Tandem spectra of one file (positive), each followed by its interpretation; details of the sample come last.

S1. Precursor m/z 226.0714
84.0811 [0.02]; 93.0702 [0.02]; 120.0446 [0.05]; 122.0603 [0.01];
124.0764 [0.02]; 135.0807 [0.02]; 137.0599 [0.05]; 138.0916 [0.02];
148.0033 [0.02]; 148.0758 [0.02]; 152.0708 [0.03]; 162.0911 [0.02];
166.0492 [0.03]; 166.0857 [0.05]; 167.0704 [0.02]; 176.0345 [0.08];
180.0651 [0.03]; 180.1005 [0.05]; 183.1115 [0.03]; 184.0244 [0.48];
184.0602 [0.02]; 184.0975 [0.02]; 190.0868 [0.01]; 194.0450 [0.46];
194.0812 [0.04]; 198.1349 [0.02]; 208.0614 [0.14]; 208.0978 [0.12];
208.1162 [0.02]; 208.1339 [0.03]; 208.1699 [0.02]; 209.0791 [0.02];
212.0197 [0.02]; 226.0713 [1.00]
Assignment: The ion is C10H12NO5+. Estimated probability 1.00. RT 3.0 min.

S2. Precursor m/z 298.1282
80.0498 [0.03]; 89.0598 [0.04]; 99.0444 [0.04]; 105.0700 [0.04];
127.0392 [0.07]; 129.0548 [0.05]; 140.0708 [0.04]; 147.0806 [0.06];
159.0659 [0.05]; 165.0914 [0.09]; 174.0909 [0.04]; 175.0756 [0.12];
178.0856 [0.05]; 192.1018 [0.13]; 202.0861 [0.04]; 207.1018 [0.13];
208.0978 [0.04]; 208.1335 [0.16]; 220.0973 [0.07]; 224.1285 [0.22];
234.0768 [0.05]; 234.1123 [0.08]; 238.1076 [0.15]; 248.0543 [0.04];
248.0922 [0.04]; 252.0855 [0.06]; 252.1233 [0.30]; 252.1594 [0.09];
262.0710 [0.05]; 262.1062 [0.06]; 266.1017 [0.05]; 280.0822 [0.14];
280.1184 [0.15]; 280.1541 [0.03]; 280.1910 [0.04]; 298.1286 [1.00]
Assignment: Ion C14H20NO6+, likely [M+H]+ of C14H19NO6; structure open. Estimated probability 0.87. RT 3.1 min.

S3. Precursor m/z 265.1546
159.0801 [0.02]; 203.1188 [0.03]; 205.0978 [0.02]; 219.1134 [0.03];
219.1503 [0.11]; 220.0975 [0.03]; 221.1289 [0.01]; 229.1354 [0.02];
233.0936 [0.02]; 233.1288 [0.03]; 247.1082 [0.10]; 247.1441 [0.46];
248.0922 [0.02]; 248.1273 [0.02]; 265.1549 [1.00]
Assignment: The ion is C14H21N2O3+. Estimated probability 1.00. RT 3.1 min.

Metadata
Source given for the study: environmental samples
Instrument: Q-Exactive
Preparation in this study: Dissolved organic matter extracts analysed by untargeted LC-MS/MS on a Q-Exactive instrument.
Sample metadata: material: seawater dissolved organic matter extract; method: Q-Exactive LC-MS/MS
Project: DOM Scripps Pier - 02162016
